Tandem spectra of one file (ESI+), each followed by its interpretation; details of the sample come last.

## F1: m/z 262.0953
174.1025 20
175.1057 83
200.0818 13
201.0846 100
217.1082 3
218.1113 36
Unknown. Retention 5.8 min.

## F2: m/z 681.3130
154.0863 29 C8H12NO2+
287.1028 42 C15H15N2O4+
289.1184 50 C15H17N2O4+
319.1291 52 C16H19N2O5+
321.1457 35 C16H21N2O5+
357.1447 29 C19H21N2O5+
442.1977 100 C23H28N3O6+
492.2132 26 C27H30N3O6+
510.2241 46 C27H32N3O7+
613.2658 37 C34H37N4O7+ (CH8O3 lost)
Ion C35H45N4O10+, likely [M+H]+ of C35H44N4O10; structure open. (p = 0.98). Retention 5.8 min.

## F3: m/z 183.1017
81.0703 2 C6H9+
95.0858 2 C7H11+ (C3H4O3 lost)
109.0649 43 C7H9O+ (C3H6O2 lost)
123.0804 100
125.0595 5 C7H9O2+ (C3H6O lost)
137.0958 2 C9H13O+ (CH2O2 lost)
151.0751 32 C9H11O2+ (CH4O lost)
155.1062 2 C9H15O2+ (CO lost)
165.0906 2 C10H13O2+ (H2O lost)
183.1013 3 precursor
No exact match. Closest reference: 1-(2-hydroxy-4,6-dimethoxyphenyl)-2-methoxyethan-1-one, COCC(=O)c1c(O)cc(OC)cc1OC ([M+H]+ 227.0914), shifted by -43.9898 (-CO2). Likely C10H14O3, observed as [M+H]+. Suggests a carboxyl group missing. The link is tentative. Retention 5.8 min.

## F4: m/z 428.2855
89.0602 6 C4H9O2+
101.0601 3
103.0394 2
103.0757 20 C5H11O2+
117.0549 100 C5H9O3+
131.0704 41 C6H11O3+
147.1016 9 C7H15O3+
161.1174 4
175.0967 5 C8H15O4+
411.2585 3
Ion C19H42NO9+, likely [M+NH4]+ of C19H38O9; structure open. Likely class: Carboxylic acids and derivatives. (p = 0.95). Retention 5.8 min.

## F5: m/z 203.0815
157.0758 14 C10H9N2+ (CH2O2 lost)
159.0914 36 C10H11N2+ (CO2 lost)
175.0862 100 C10H11N2O+ (CO lost)
203.0811 36 precursor
Ion C11H11N2O2+, likely [M+H]+ of C11H10N2O2; structure open. (p = 0.97). Retention 5.8 min.
Ranked candidates for C11H10N2O2 [M+H]+: 6,7-dimethylquinoxaline-2-carboxylic acid, Cc1cc2ncc(C(=O)O)nc2cc1C 0.29; none of these 0.71

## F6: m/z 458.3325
75.0447 27 C3H7O2+
89.0602 89 C4H9O2+
103.0758 100 C5H11O2+
115.0756 31 C6H11O2+
117.0913 36 C6H13O2+
133.0860 60
147.1016 51 C7H15O3+
161.1173 29 C8H17O3+
191.1277 31 C9H19O4+
441.3059 25 C21H45O9+ (NH3 lost)
Ion C21H48NO9+, likely [M+NH4]+ of C21H44O9; structure open. (p = 0.90). Retention 5.8 min.

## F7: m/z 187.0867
91.0548 3
105.0703 3
117.0576 3
118.0654 4
130.0654 2
132.0809 41 C9H10N+ (C2HNO lost)
146.0601 17 C9H8NO+ (C2H3N lost)
159.0918 100 C10H11N2+ (CO lost)
172.0632 11 C10H8N2O+•
187.0868 55 precursor
The ion is C11H11N2O+. (p = 0.99). Retention 5.9 min.

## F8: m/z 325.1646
93.0704 40 C7H9+
109.1015 100 C8H13+
121.1014 96
179.1066 48 C11H15O2+
253.1223 61 C17H17O2+ (H8O4 lost)
271.1329 76 C17H19O3+ (3 H2O lost)
289.1434 85 C17H21O4+ (2 H2O lost)
307.1539 66 C17H23O5+ (H2O lost)
307.1902 57
325.1639 36 precursor
The ion is C17H25O6+. (p = 0.99). Retention 5.9 min.

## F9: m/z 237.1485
107.0858 10 C8H11+
131.0855 15 C10H11+
145.1011 20
173.1324 60 C13H17+ (CH2O2 + H2O lost)
177.0917 11 C11H13O2+ (C3H8O lost)
177.1272 77 C12H17O+ (C2H4O2 lost)
191.1066 15 C12H15O2+ (C2H6O lost)
191.1429 39 C13H19O+ (CH2O2 lost)
219.1378 100 C14H19O2+ (H2O lost)
237.1483 69 precursor
The ion is C14H21O3+. (p = 1.00). Retention 6.0 min.

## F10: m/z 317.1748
83.0497 30 C5H7O+
95.0496 35 C6H7O+
121.0649 63 C8H9O+
123.0442 35 C7H7O2+
139.0753 37 C8H11O2+
163.0753 35 C10H11O2+
173.0960 41 C12H13O+
175.1117 36 C12H15O+
179.1066 100 C11H15O2+
257.1533 93 C17H21O2+ (C2H4O2 lost)
Ion C19H25O4+, likely [M+H]+ of C19H24O4; structure open. (p = 0.85). Retention 6.0 min.

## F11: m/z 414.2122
83.0497 34 C5H7O+
95.0496 22 C6H7O+
111.0443 100 C6H7O2+
113.0599 17 C6H9O2+
173.0960 21 C12H13O+
205.1222 19 C13H17O2+
233.1171 39 C14H17O3+
237.1116 15 C13H17O4+
251.1275 43 C14H19O4+
379.1748 19 C20H27O7+ (H2O + NH3 lost)
Ion C20H32NO8+, likely [M+NH4]+ of C20H28O8; structure open. (p = 0.99). Retention 6.0 min.

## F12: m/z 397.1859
83.0497 53 C5H7O+
95.0495 29 C6H7O+
109.0651 16 C7H9O+
111.0443 100 C6H7O2+
113.0599 22 C6H9O2+
173.0960 25 C12H13O+
191.1065 18 C12H15O2+
205.1222 23 C13H17O2+
233.1170 35 C14H17O3+
251.1273 20 C14H19O4+
Ion C20H29O8+, likely [M+H]+ of C20H28O8; structure open. (p = 0.96). Retention 6.0 min.

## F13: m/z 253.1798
81.0704 100 C6H9+
83.0860 28 C6H11+
85.0653 45 C5H9O+
107.0858 35 C8H11+
133.1012 35
159.1167 33 C12H15+ (C3H10O3 lost)
193.1585 28 C13H21O+ (C2H4O2 lost)
235.1322 26
235.1688 32 C15H23O2+ (H2O lost)
253.1793 27 precursor
The ion is C15H25O3+. (p = 1.00). Retention 6.0 min.

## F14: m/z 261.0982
172.0868 2
174.1024 97 C10H12N3+ (C2HNO3 lost)
200.0816 100 C11H10N3O+ (CH3NO2 lost)
217.1082 36 C11H13N4O+ (CO2 lost)
Ion C12H13N4O3+, likely [M+H]+ of C12H12N4O3; structure open. (p = 0.78). Retention 6.0 min.

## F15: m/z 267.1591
83.0860 56 C6H11+
107.0858 66 C8H11+
111.0807 89 C7H11O+
121.1013 66
153.0909 100 C9H13O2+
191.1064 72 C12H15O2+ (C3H8O2 lost)
207.1377 59 C13H19O2+ (C2H4O2 lost)
209.1170 79 C12H17O3+ (C3H6O lost)
249.1480 80 C15H21O3+ (H2O lost)
267.1583 60 precursor
The ion is C15H23O4+. (p = 1.00). Retention 6.0 min.
Ranked candidates: Dihydroartemisinin, CC1CCC2C(C)C(O)OC3OC4(C)CCC1C32OO4 as [M+H-H2O]+ 0.16; CC1=COC2OC3(C)CCC4C(C)CCC1C24OO3 as [M+H]+ 0.07; none of these 0.77

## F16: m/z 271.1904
81.0704 37 C6H9+
85.0653 29 C5H9O+
107.0858 14 C8H11+
133.1012 17
159.1168 17 C12H15+
177.1273 15 C12H17O+ (C3H10O3 lost)
193.1587 19 C13H21O+ (C2H6O3 lost)
223.1691 16 C14H23O2+ (CH4O2 lost)
235.1691 45 C15H23O2+ (2 H2O lost)
253.1796 100 C15H25O3+ (H2O lost)
Ion C15H27O4+, likely [M+H]+ of C15H26O4; structure open. (p = 0.94). Retention 6.0 min.

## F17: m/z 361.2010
83.0497 11 C5H7O+
95.0496 6 C6H7O+
101.0601 12 C5H9O2+
121.0650 20 C8H9O+
135.0805 8
161.0961 10 C11H13O+
163.1117 100 C11H15O+
165.0910 15 C10H13O2+
205.0854 7 C12H13O3+
261.1483 11 C16H21O3+
The ion is C21H29O5+. (p = 1.00). Retention 6.0 min.

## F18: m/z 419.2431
83.0497 27 C5H7O+
95.0496 100 C6H7O+
119.0857 34 C9H11+
149.0961 33
159.1168 36 C12H15+
161.0960 31 C11H13O+
187.1118 42 C13H15O+
199.1117 34 C14H15O+
213.1273 46 C15H17O+
365.2111 47 C24H29O3+ (3 H2O lost)
The ion is C24H35O6+. (p = 0.99). Retention 6.0 min.

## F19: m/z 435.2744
83.0496 21 C5H7O+
93.0703 47 C7H9+
95.0495 100 C6H7O+
111.0806 20 C7H11O+
113.0599 16 C6H9O2+
125.0597 16 C7H9O2+
135.0804 49
153.0908 19 C9H13O2+
165.1272 46 C11H17O+
247.1689 73 C16H23O2+
The ion is C25H39O6+. (p = 0.97). Retention 6.0 min.

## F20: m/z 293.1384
109.0651 42 C7H9O+
137.0598 60 C8H9O2+
167.0703 38 C9H11O3+
205.1222 43 C13H17O2+ (C3H4O3 lost)
229.1224 51 C15H17O2+ (CH2O2 + H2O lost)
233.1171 55 C14H17O3+ (C2H4O2 lost)
247.1331 36 C15H19O3+ (CH2O2 lost)
257.1172 40 C16H17O3+ (2 H2O lost)
275.1279 77 C16H19O4+ (H2O lost)
293.1383 100 precursor
The ion is C16H21O5+. (p = 1.00). Retention 6.0 min.

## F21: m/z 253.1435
81.0704 23 C6H9+
97.0651 28 C6H9O+
123.0805 19
151.1115 19 C10H15O+
189.1272 21 C13H17O+ (CH2O2 + H2O lost)
193.1221 30 C12H17O2+ (C2H4O2 lost)
207.1375 84 C13H19O2+ (CH2O2 lost)
217.1220 41 C14H17O2+ (2 H2O lost)
235.1325 100 C14H19O3+ (H2O lost)
253.1428 65 precursor
Ion C14H21O4+, likely [M+H]+ of C14H20O4; structure open. (p = 0.96). Retention 6.1 min.

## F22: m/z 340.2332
87.0446 4 C4H7O2+
89.0602 2
117.0912 12 C6H13O2+
119.0857 7 C9H11+
131.0703 100 C6H11O3+
145.0859 22
175.1328 3
189.1120 5
322.1932 3
323.2056 6
Ion C15H34NO7+, likely [M+NH4]+ of C15H30O7; structure open. (p = 0.97). Retention 6.1 min.

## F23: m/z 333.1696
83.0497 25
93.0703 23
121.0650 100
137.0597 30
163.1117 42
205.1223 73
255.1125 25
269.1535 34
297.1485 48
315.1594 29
Unknown. Retention 6.1 min.

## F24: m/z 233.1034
151.1229 10
161.1072 3
172.0867 6 C10H10N3+ (CH3NO2 lost)
187.0867 4
189.1022 18
190.0972 100 C10H12N3O+ (HNCO lost)
205.0970 9
The ion is C11H13N4O2+. (p = 0.98). Retention 6.1 min.

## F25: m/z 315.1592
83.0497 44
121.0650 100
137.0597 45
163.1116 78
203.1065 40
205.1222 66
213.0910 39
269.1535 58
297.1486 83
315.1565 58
Unassigned. Retention 6.1 min.

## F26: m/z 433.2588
93.0703 25 C7H9+
95.0496 23 C6H7O+
107.0859 21 C8H11+
121.1014 22
131.0856 37 C10H11+
135.0805 36
137.0597 28 C8H9O2+
149.0961 100
153.0910 51 C9H13O2+
375.2354 28
The ion is C25H37O6+. (p = 1.00). Retention 6.1 min.

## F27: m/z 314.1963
85.0653 92 C5H9O+
99.0444 100 C5H7O2+
101.0600 49 C5H9O2+
113.0599 48 C6H9O2+
175.1116 39
203.1065 74 C13H15O2+
221.1170 34 C13H17O3+ (C3H11NO2 lost)
243.1377 64 C16H19O2+ (H9NO3 lost)
261.1483 98 C16H21O3+ (2 H2O + NH3 lost)
279.1587 69 C16H23O4+ (H2O + NH3 lost)
Ion C16H28NO5+, likely [M+NH4]+ of C16H24O5; structure open. (p = 0.99). Retention 6.1 min.

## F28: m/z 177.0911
91.0547 10 C7H7+ (C4H6O2 lost)
93.0703 17 C7H9+ (C4H4O2 lost)
105.0702 10 C8H9+ (C3H4O2 lost)
107.0858 87 C8H11+ (C3H2O2 lost)
121.1013 9
131.0856 22 C10H11+ (CH2O2 lost)
135.0804 13
149.0961 64
159.0804 10 C11H11O+ (H2O lost)
177.0909 100 precursor
The ion is C11H13O2+. (p = 1.00). Retention 6.1 min.

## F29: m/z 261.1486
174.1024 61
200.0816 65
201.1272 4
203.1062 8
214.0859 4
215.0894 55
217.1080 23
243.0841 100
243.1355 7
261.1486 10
No annotation. Retention 6.1 min.

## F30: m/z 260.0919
171.0677 5
214.0862 61 C13H12NO2+ (CH2O2 lost)
242.0810 100 C14H12NO3+ (H2O lost)
260.0916 17 precursor
Ion C14H14NO4+, likely [M+H]+ of C14H13NO4; structure open. (p = 0.96). Retention 6.1 min.

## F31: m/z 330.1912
99.0445 19 C5H7O2+
161.0961 31 C11H13O+
169.0859 14 C9H13O3+
181.1222 16 C11H17O2+
213.1273 15 C15H17O+
231.1379 12 C15H19O2+ (CH9NO4 lost)
241.1221 22 C16H17O2+ (H11NO4 lost)
249.1484 17 C15H21O3+ (CH7NO3 lost)
259.1327 94 C16H19O3+ (H9NO3 lost)
277.1433 100 C16H21O4+ (2 H2O + NH3 lost)
Ion C16H28NO6+, likely [M+NH4]+ of C16H24O6; structure open. (p = 0.99). Retention 6.2 min.

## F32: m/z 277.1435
115.0392 20 C5H7O3+
121.0649 28 C8H9O+
123.0805 6
135.0804 6
139.0389 4 C7H7O3+
163.1116 100 C11H15O+
165.0908 4 C10H13O2+
217.1221 7 C14H17O2+ (C2H4O2 lost)
259.1323 6 C16H19O3+ (H2O lost)
277.1430 10 precursor
The ion is C16H21O4+. (p = 0.99). Retention 6.2 min.

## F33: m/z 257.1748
83.0860 30 C6H11+
101.0600 31 C5H9O2+
109.1014 81 C8H13+
121.1013 30
169.0858 100 C9H13O3+ (C5H12O lost)
179.1065 37 C11H15O2+ (C3H10O2 lost)
186.1024 64
197.1171 81 C11H17O3+ (C3H8O lost)
214.0973 37
239.1638 27 C14H23O3+ (H2O lost)
Ion C14H25O4+, likely [M+H]+ of C14H24O4; structure open. (p = 0.90). Retention 6.2 min.

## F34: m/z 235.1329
123.0806 100
133.0649 11 C9H9O+
138.1039 93
151.0753 11 C9H11O2+ (C5H8O lost)
161.0597 13 C10H9O2+ (C4H10O lost)
161.0960 12 C11H13O+ (C3H6O2 lost)
175.1117 31 C12H15O+ (C2H4O2 lost)
189.1273 40 C13H17O+ (CH2O2 lost)
217.1222 23 C14H17O2+ (H2O lost)
235.1326 72 precursor
Ion C14H19O3+, likely [M+H]+ of C14H18O3; structure open. (p = 0.78). Retention 6.2 min.

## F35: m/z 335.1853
83.0497 65 C5H7O+
95.0496 59 C6H7O+
109.0651 67 C7H9O+
135.0805 74
149.0961 81
187.1117 67 C13H15O+
299.1641 86 C19H23O3+ (2 H2O lost)
300.1674 79
317.1747 100 C19H25O4+ (H2O lost)
335.1852 92 precursor
The ion is C19H27O5+. (p = 0.99). Retention 6.2 min.

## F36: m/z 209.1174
107.0859 9 C8H11+
109.0651 4 C7H9O+
121.1014 9
135.0805 10
149.0961 15
153.0909 5 C9H13O2+ (C3H4O lost)
163.1116 7 C11H15O+ (CH2O2 lost)
167.1067 5 C10H15O2+ (C2H2O lost)
181.1222 8 C11H17O2+ (CO lost)
209.1171 100 precursor
The ion is C12H17O3+. (p = 1.00). Retention 6.2 min.

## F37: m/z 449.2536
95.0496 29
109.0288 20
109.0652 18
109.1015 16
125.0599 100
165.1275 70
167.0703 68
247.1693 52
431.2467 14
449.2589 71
Unknown. Retention 6.2 min.

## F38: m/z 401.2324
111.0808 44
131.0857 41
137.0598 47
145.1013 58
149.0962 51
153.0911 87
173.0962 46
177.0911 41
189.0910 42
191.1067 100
No annotation. Retention 6.2 min.

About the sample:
Organism listed for the study: Bacillariophyta
Mass spectrometer: Q Exactive
Preparation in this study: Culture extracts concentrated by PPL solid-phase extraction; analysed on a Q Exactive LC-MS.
Extract: PPL solid-phase extraction
Study: Non-targeted metabolomics of diatom culture extracts
